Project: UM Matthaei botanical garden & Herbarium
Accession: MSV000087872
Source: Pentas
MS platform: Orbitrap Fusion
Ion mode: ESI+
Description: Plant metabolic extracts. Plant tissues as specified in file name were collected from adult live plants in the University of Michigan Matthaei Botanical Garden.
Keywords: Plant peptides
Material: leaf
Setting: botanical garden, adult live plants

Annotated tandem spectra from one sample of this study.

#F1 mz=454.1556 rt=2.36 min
strong (>30%): 241.071 [C11H13O6+] 257.065 [C11H13O7+]
medium (5-30%): 81.034 [C5H5O+] 85.029 [C4H5O2+] 127.039 [C6H7O3+] 139.039 [C7H7O3+] 145.049 [C6H9O4+] 151.039 [C8H7O3+] 161.044 [C6H9O5+] 179.034 [C9H7O4+] 191.034 [C10H7O4+] 193.049 [C10H9O4+] 207.029 [C10H7O5+] 209.044 [C10H9O5+] 211.060 [C10H11O5+] 223.060 [C11H11O5+] 225.039 [C10H9O6+] 239.055 [C11H11O6+]
Interpretation: The ion is C17H28NO13+.

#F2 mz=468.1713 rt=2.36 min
strong (>30%): 81.034 [C5H5O+] 139.039 [C7H7O3+] 151.039 [C8H7O3+] 179.034 [C9H7O4+] 193.050 [C10H9O4+] 207.029 [C10H7O5+] 211.060 [C10H11O5+] 239.055 [C11H11O6+] 257.065 [C11H13O7+] 271.081 [C12H15O7+]
medium (5-30%): 85.029 [C4H5O2+] 127.039 [C6H7O3+] 161.023 [C9H5O3+] 165.055 [C9H9O3+] 197.044 [C9H9O5+] 207.064 [C11H11O4+] 221.045 [C11H9O5+] 225.039 [C10H9O6+]
Interpretation: The ion is C18H30NO13+.

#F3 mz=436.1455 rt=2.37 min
strong (>30%): 257.065 [C11H13O7+]
medium (5-30%): 81.034 [C5H5O+] 85.029 [C4H5O2+] 127.039 [C6H7O3+] 139.039 145.049 [C6H9O4+] 151.039 [C8H7O3+] 165.055 [C9H9O3+] 179.034 [C9H7O4+] 193.049 [C10H9O4+] 207.029 [C10H7O5+] 211.060 [C10H11O5+] 221.044 [C11H9O5+] 225.039 [C10H9O6+] 239.055 [C11H11O6+] 241.071
weak (<5%): 161.023 [C9H5O3+] 197.044
Interpretation: Level 3: related to the [M+NH4]+ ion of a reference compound, COC(=O)C1=COC(OC2OC(CO)C(O)C(O)C2O)C2C(C)CC(=O)C12O, with +O -H2 (+13.9793 Da). (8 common, 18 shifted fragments) That gives C17H22O12 ([M+NH4]+). The scaffold is a hypothesis.

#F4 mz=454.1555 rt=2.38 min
strong (>30%): 241.070 [C11H13O6+] 257.065 [C11H13O7+]
medium (5-30%): 81.034 [C5H5O+] 85.029 [C4H5O2+] 127.039 [C6H7O3+] 139.039 [C7H7O3+] 145.049 [C6H9O4+] 151.039 [C8H7O3+] 161.023 [C9H5O3+] 165.055 [C9H9O3+] 179.034 [C9H7O4+] 191.034 [C10H7O4+] 193.050 [C10H9O4+] 207.029 [C10H7O5+] 209.044 [C10H9O5+] 211.060 [C10H11O5+] 225.039 [C10H9O6+] 239.055 [C11H11O6+]
Interpretation: Ion C17H28NO13+, likely [M+NH4]+ of C17H24O13; structure open.
Ranked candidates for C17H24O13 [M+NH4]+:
  16% COC(=O)C1=COC(OC2OC(CO)C(O)C(O)C2O)C2C1C1OC1C2(O)C(O)O
  84% something else

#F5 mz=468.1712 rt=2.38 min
strong (>30%): 81.034 [C5H5O+] 151.039 [C8H7O3+] 179.034 [C9H7O4+] 193.050 [C10H9O4+] 207.029 [C10H7O5+] 211.060 [C10H11O5+] 239.055 [C11H11O6+] 257.065 [C11H13O7+] 271.081 [C12H15O7+]
medium (5-30%): 85.029 [C4H5O2+] 127.039 [C6H7O3+] 139.039 [C7H7O3+] 161.023 [C9H5O3+] 165.055 [C9H9O3+] 207.064 [C11H11O4+] 221.044 [C11H9O5+] 223.060 [C11H11O5+] 225.039 [C10H9O6+]
Interpretation: The ion is C18H30NO13+.

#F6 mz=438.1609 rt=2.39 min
strong (>30%): 127.039 [C6H7O3+] 241.070 [C11H13O6+]
medium (5-30%): 85.029 131.034 [C5H7O4+] 139.039 [C7H7O3+] 145.050 163.039 [C9H7O3+] 191.034 [C10H7O4+] 209.044 [C10H9O5+] 223.060 [C11H11O5+] 259.081
weak (<5%): 97.029 99.008 135.044 141.055 [C7H9O3+] 181.049 [C9H9O4+] 205.050 [C11H9O4+] 227.056
Interpretation: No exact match. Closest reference: Morroniside, COC(=O)C1=COC(OC2OC(CO)C(O)C(O)C2O)C2C(C)OC(O)CC12 ([M+NH4]+ 424.1813), shifted by +13.9793 (+O -H2). 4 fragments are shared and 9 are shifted. Ion C17H28NO12+, neutral C17H24O12. Treat the relationship as a lead only.

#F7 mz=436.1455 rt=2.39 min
strong (>30%): 257.065 [C11H13O7+]
medium (5-30%): 81.034 [C5H5O+] 85.029 [C4H5O2+] 127.039 139.039 145.050 [C6H9O4+] 151.039 [C8H7O3+] 161.023 [C9H5O3+] 179.034 [C9H7O4+] 193.050 [C10H9O4+] 207.029 [C10H7O5+] 211.060 [C10H11O5+] 225.039 [C10H9O6+] 239.055 [C11H11O6+]
weak (<5%): 165.055 [C9H9O3+] 197.045 221.045 241.071
Interpretation: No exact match. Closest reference: 11-Methylforsythide, COC(=O)C1=COC(OC2OC(CO)C(O)C(O)C2O)C2C(C(=O)O)CCC12 ([M+NH4]+ 422.1657), shifted by +13.9793 (+O -H2). (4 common, 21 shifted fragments) Formula C17H22O12, [M+NH4]+. The formula is firmer than the structure.

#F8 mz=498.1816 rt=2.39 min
strong (>30%): 139.039 [C7H7O3+] 175.060 [C7H11O5+] 179.034 [C9H7O4+] 193.050 [C10H9O4+] 207.029 [C10H7O5+] 211.060 [C10H11O5+] 221.044 [C11H9O5+] 239.055 [C11H11O6+] 241.071 [C11H13O6+] 257.065 [C11H13O7+] 271.081 [C12H15O7+]
medium (5-30%): 81.034 [C5H5O+] 97.029 [C5H5O2+] 127.039 [C6H7O3+] 151.039 [C8H7O3+] 165.055 [C9H9O3+] 225.040 [C10H9O6+] 253.072 [C12H13O6+]
Interpretation: The ion is C19H32NO14+. Likely class: Prenol lipids.

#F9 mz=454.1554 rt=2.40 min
strong (>30%): 241.071 [C11H13O6+] 257.065 [C11H13O7+]
medium (5-30%): 81.034 [C5H5O+] 85.029 [C4H5O2+] 127.039 [C6H7O3+] 139.039 [C7H7O3+] 145.049 [C6H9O4+] 151.039 [C8H7O3+] 161.023 [C9H5O3+] 165.055 [C9H9O3+] 179.034 [C9H7O4+] 193.049 [C10H9O4+] 207.029 [C10H7O5+] 209.044 [C10H9O5+] 211.060 [C10H11O5+] 221.044 [C11H9O5+] 225.039 [C10H9O6+] 239.055 [C11H11O6+]
Interpretation: Ion C17H28NO13+, likely [M+NH4]+ of C17H24O13; structure open.
Ranked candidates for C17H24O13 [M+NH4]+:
  16% COC(=O)C1=COC(OC2OC(CO)C(O)C(O)C2O)C2C1C1OC1C2(O)C(O)O
  84% something else

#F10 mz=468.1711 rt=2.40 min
strong (>30%): 81.034 [C5H5O+] 139.039 [C7H7O3+] 151.039 [C8H7O3+] 179.034 [C9H7O4+] 193.050 [C10H9O4+] 207.029 [C10H7O5+] 211.060 [C10H11O5+] 239.055 [C11H11O6+] 257.065 [C11H13O7+] 271.081 [C12H15O7+]
medium (5-30%): 85.029 [C4H5O2+] 127.039 [C6H7O3+] 161.024 [C9H5O3+] 165.055 [C9H9O3+] 197.044 [C9H9O5+] 207.064 221.044 [C11H9O5+] 225.039 [C10H9O6+]
Interpretation: The ion is C18H30NO13+.

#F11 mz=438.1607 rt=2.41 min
strong (>30%): 127.039 [C6H7O3+] 241.070 [C11H13O6+]
medium (5-30%): 85.029 [C4H5O2+] 131.033 [C5H7O4+] 139.039 [C7H7O3+] 163.039 [C9H7O3+] 191.034 [C10H7O4+] 209.044 [C10H9O5+] 223.060 [C11H11O5+] 259.082 [C11H15O7+]
weak (<5%): 81.034 97.029 135.044 145.049 [C6H9O4+] 179.034 205.049 [C11H9O4+] 227.055 257.066
Interpretation: Ion C17H28NO12+, likely [M+NH4]+ of C17H24O12; structure open. Likely class: Prenol lipids.
Ranked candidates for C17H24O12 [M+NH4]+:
  9% Secogaliosdie, COC(=O)C1=COC(OC2OC(CO)C(O)C(O)C2O)C2C1CC1OC(O)C2O1
  4% 10-Carboxyloganin, COC(=O)C1=COC(OC2OC(CO)C(O)C(O)C2O)C2C1CC(O)C2C(=O)O
  87% something else

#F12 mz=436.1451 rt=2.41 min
strong (>30%): 257.065 [C11H13O7+]
medium (5-30%): 81.034 [C5H5O+] 85.029 [C4H5O2+] 127.039 [C6H7O3+] 139.039 145.050 [C6H9O4+] 151.039 [C8H7O3+] 161.023 [C9H5O3+] 165.055 [C9H9O3+] 179.034 [C9H7O4+] 193.049 [C10H9O4+] 207.029 [C10H7O5+] 211.060 [C10H11O5+] 221.044 [C11H9O5+] 225.039 [C10H9O6+] 239.055 [C11H11O6+]
weak (<5%): 97.029 [C5H5O2+] 197.045
Interpretation: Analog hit: a known compound | COC(=O)C1=COC(OC2OC(CO)C(O)C(O)C2O)C2C(C)CC(=O)C12O | [M+NH4]+ | delta +13.9793 | +O -H2. (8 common, 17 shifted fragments) Likely C17H22O12, observed as [M+NH4]+. The formula is firmer than the structure.

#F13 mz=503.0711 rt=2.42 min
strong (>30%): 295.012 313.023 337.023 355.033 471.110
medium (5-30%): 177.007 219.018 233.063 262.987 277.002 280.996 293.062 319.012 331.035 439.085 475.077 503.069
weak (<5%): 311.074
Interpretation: No confident match or formula.

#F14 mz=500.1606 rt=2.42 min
strong (>30%): 81.034 [C5H5O+] 179.034 [C9H7O4+] 193.050 [C10H9O4+] 207.028 [C10H7O5+] 211.061 [C10H11O5+] 239.055 [C11H11O6+] 257.065 [C11H13O7+] 271.081 [C12H15O7+] 459.111
medium (5-30%): 127.039 [C6H7O3+] 139.039 [C7H7O3+] 151.039 [C8H7O3+] 161.023 [C9H5O3+] 165.055 [C9H9O3+] 209.044 221.044 [C11H9O5+] 225.040 [C10H9O6+] 433.098 [C17H21O13+]
Interpretation: The ion is C18H30NO15+.

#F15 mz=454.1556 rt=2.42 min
strong (>30%): 241.071 [C11H13O6+] 257.065 [C11H13O7+]
medium (5-30%): 81.034 [C5H5O+] 85.029 [C4H5O2+] 127.039 [C6H7O3+] 139.039 [C7H7O3+] 145.049 [C6H9O4+] 151.039 [C8H7O3+] 161.023 [C9H5O3+] 165.055 [C9H9O3+] 179.034 [C9H7O4+] 193.049 [C10H9O4+] 207.029 [C10H7O5+] 209.044 [C10H9O5+] 211.060 [C10H11O5+] 221.044 [C11H9O5+] 225.039 [C10H9O6+] 239.055 [C11H11O6+]
Interpretation: Ion C17H28NO13+, likely [M+NH4]+ of C17H24O13; structure open.
Ranked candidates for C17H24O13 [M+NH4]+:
  16% COC(=O)C1=COC(OC2OC(CO)C(O)C(O)C2O)C2C1C1OC1C2(O)C(O)O
  84% something else

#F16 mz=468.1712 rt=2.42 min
strong (>30%): 81.034 [C5H5O+] 151.039 [C8H7O3+] 179.034 [C9H7O4+] 193.049 [C10H9O4+] 207.029 [C10H7O5+] 211.060 [C10H11O5+] 239.055 [C11H11O6+] 257.065 [C11H13O7+] 271.081 [C12H15O7+]
medium (5-30%): 85.029 [C4H5O2+] 127.039 [C6H7O3+] 139.039 [C7H7O3+] 161.023 [C9H5O3+] 165.055 [C9H9O3+] 197.044 [C9H9O5+] 207.064 221.044 [C11H9O5+] 225.039 [C10H9O6+]
Interpretation: The ion is C18H30NO13+.

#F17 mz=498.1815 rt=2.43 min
strong (>30%): 175.060 [C7H11O5+] 179.033 [C9H7O4+] 211.060 [C10H11O5+] 239.055 [C11H11O6+] 241.070 [C11H13O6+] 257.066 [C11H13O7+] 271.081 [C12H15O7+]
medium (5-30%): 81.034 [C5H5O+] 97.029 [C5H5O2+] 127.039 [C6H7O3+] 139.039 [C7H7O3+] 151.039 [C8H7O3+] 165.055 [C9H9O3+] 193.049 207.029 [C10H7O5+] 207.065 [C11H11O4+] 209.044 [C10H9O5+] 221.045 [C11H9O5+]
Interpretation: The ion is C19H32NO14+. Likely class: Prenol lipids.

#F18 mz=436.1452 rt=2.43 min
strong (>30%): 179.034 [C9H7O4+] 257.065 [C11H13O7+]
medium (5-30%): 81.034 [C5H5O+] 85.029 [C4H5O2+] 97.029 [C5H5O2+] 127.039 [C6H7O3+] 139.039 145.049 [C6H9O4+] 151.039 [C8H7O3+] 161.023 [C9H5O3+] 165.055 [C9H9O3+] 193.049 [C10H9O4+] 197.045 207.029 [C10H7O5+] 211.060 [C10H11O5+] 221.044 [C11H9O5+] 225.039 [C10H9O6+] 239.055 [C11H11O6+]
Interpretation: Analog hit: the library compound | COC(=O)C1=COC(OC2OC(CO)C(O)C(O)C2O)C2C(C)CC(=O)C12O | [M+NH4]+ | delta +13.9793 | +O -H2. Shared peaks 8, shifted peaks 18. Formula C17H22O12, [M+NH4]+. The link is tentative.

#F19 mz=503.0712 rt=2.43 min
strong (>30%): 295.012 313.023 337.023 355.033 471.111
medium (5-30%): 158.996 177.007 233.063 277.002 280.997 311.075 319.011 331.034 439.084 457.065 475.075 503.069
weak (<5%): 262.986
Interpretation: No annotation.

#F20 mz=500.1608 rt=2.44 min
strong (>30%): 179.034 [C9H7O4+] 193.050 [C10H9O4+] 207.029 [C10H7O5+] 211.060 [C10H11O5+] 239.055 [C11H11O6+] 257.065 [C11H13O7+] 271.081 [C12H15O7+]
medium (5-30%): 81.034 [C5H5O+] 127.039 [C6H7O3+] 139.039 [C7H7O3+] 151.039 [C8H7O3+] 159.029 [C6H7O5+] 165.054 [C9H9O3+] 197.045 [C9H9O5+] 221.045 [C11H9O5+] 225.039 [C10H9O6+] 433.100 [C17H21O13+] 459.110
Interpretation: The ion is C18H30NO15+.

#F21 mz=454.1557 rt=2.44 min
strong (>30%): 241.071 [C11H13O6+] 257.065 [C11H13O7+]
medium (5-30%): 81.034 [C5H5O+] 85.029 [C4H5O2+] 127.039 [C6H7O3+] 139.039 [C7H7O3+] 145.049 [C6H9O4+] 151.039 [C8H7O3+] 161.023 [C9H5O3+] 165.055 [C9H9O3+] 179.034 [C9H7O4+] 193.049 [C10H9O4+] 207.029 [C10H7O5+] 209.045 [C10H9O5+] 211.060 [C10H11O5+] 221.044 [C11H9O5+] 225.039 [C10H9O6+] 239.055 [C11H11O6+]
Interpretation: Ion C17H28NO13+, likely [M+NH4]+ of C17H24O13; structure open.
Ranked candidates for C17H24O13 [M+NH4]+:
  16% COC(=O)C1=COC(OC2OC(CO)C(O)C(O)C2O)C2C1C1OC1C2(O)C(O)O
  84% something else

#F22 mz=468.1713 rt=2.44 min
strong (>30%): 179.034 [C9H7O4+] 193.050 [C10H9O4+] 207.029 [C10H7O5+] 211.060 [C10H11O5+] 239.055 [C11H11O6+] 257.065 [C11H13O7+] 271.081 [C12H15O7+]
medium (5-30%): 81.034 [C5H5O+] 85.029 [C4H5O2+] 127.039 [C6H7O3+] 139.039 [C7H7O3+] 151.039 [C8H7O3+] 161.023 [C9H5O3+] 165.055 [C9H9O3+] 197.044 [C9H9O5+] 207.065 [C11H11O4+] 221.044 [C11H9O5+] 225.039 [C10H9O6+]
Interpretation: The ion is C18H30NO13+.

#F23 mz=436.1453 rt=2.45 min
strong (>30%): 179.034 [C9H7O4+] 257.065 [C11H13O7+]
medium (5-30%): 81.034 [C5H5O+] 85.029 [C4H5O2+] 97.029 [C5H5O2+] 109.029 [C6H5O2+] 127.039 [C6H7O3+] 139.039 145.050 [C6H9O4+] 151.039 [C8H7O3+] 161.023 [C9H5O3+] 165.055 [C9H9O3+] 193.050 [C10H9O4+] 207.029 [C10H7O5+] 211.060 [C10H11O5+] 221.044 [C11H9O5+] 225.039 [C10H9O6+] 239.055 [C11H11O6+]
Interpretation: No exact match. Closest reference: a known compound, COC(=O)C1=COC(OC2OC(CO)C(O)C(O)C2O)C2C(C)CC(=O)C12O ([M+NH4]+ 422.1657), shifted by +13.9793 (+O -H2). (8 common, 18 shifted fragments) Formula C17H22O12, [M+NH4]+. The formula is firmer than the structure.

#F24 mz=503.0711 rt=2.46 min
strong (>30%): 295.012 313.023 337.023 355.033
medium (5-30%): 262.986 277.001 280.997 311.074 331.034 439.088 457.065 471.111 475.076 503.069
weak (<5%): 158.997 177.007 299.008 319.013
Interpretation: No confident match or formula.

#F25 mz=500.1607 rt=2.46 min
strong (>30%): 179.034 [C9H7O4+] 211.060 [C10H11O5+] 239.055 [C11H11O6+] 257.065 [C11H13O7+] 271.081 [C12H15O7+]
medium (5-30%): 81.034 [C5H5O+] 97.029 [C5H5O2+] 139.039 [C7H7O3+] 151.039 [C8H7O3+] 161.024 [C9H5O3+] 165.055 [C9H9O3+] 193.049 [C10H9O4+] 197.045 [C9H9O5+] 207.030 [C10H7O5+] 221.045 [C11H9O5+] 225.041 433.101 459.111
Interpretation: The ion is C18H30NO15+.

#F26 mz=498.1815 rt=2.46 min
strong (>30%): 139.040 [C7H7O3+] 175.060 [C7H11O5+] 211.060 [C10H11O5+] 239.055 [C11H11O6+] 241.071 [C11H13O6+] 257.065 [C11H13O7+] 271.081 [C12H15O7+]
medium (5-30%): 81.034 [C5H5O+] 97.029 [C5H5O2+] 127.039 [C6H7O3+] 149.060 [C9H9O2+] 151.039 [C8H7O3+] 165.055 [C9H9O3+] 179.034 [C9H7O4+] 193.049 [C10H9O4+] 207.029 [C10H7O5+] 221.044 [C11H9O5+] 399.092 [C17H19O11+]
Interpretation: The ion is C19H32NO14+. Likely class: Prenol lipids.

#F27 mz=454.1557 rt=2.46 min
strong (>30%): 257.065 [C11H13O7+]
medium (5-30%): 81.034 [C5H5O+] 85.029 [C4H5O2+] 127.039 [C6H7O3+] 139.039 [C7H7O3+] 145.050 [C6H9O4+] 151.039 [C8H7O3+] 161.023 [C9H5O3+] 179.034 [C9H7O4+] 193.049 [C10H9O4+] 207.029 [C10H7O5+] 211.060 [C10H11O5+] 221.045 [C11H9O5+] 225.039 [C10H9O6+] 239.055 [C11H11O6+] 241.071 [C11H13O6+]
weak (<5%): 165.055 [C9H9O3+] 209.044 [C10H9O5+]
Interpretation: Ion C17H28NO13+, likely [M+NH4]+ of C17H24O13; structure open.
Ranked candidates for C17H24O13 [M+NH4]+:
  16% COC(=O)C1=COC(OC2OC(CO)C(O)C(O)C2O)C2C1C1OC1C2(O)C(O)O
  84% something else

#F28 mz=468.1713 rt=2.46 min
strong (>30%): 179.034 [C9H7O4+] 193.050 [C10H9O4+] 207.029 [C10H7O5+] 211.060 [C10H11O5+] 239.055 [C11H11O6+] 257.065 [C11H13O7+] 271.081 [C12H15O7+]
medium (5-30%): 81.034 [C5H5O+] 85.029 [C4H5O2+] 127.039 [C6H7O3+] 139.039 [C7H7O3+] 151.039 [C8H7O3+] 161.023 [C9H5O3+] 165.055 [C9H9O3+] 197.044 [C9H9O5+] 221.044 [C11H9O5+] 223.060 [C11H11O5+] 225.040 [C10H9O6+]
Interpretation: The ion is C18H30NO13+.

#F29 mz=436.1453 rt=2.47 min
strong (>30%): 257.065 [C11H13O7+]
medium (5-30%): 81.034 [C5H5O+] 85.029 [C4H5O2+] 97.029 [C5H5O2+] 127.039 [C6H7O3+] 139.039 145.050 [C6H9O4+] 151.039 [C8H7O3+] 161.023 [C9H5O3+] 165.055 [C9H9O3+] 179.034 [C9H7O4+] 193.049 [C10H9O4+] 197.045 207.029 [C10H7O5+] 211.060 [C10H11O5+] 221.044 [C11H9O5+] 225.039 [C10H9O6+] 239.055 [C11H11O6+]
Interpretation: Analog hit: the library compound | COC(=O)C1=COC(OC2OC(CO)C(O)C(O)C2O)C2C(C)CC(=O)C12O | [M+NH4]+ | delta +13.9793 | +O -H2. 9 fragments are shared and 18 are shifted. That gives C17H22O12 ([M+NH4]+). Treat the relationship as a lead only.
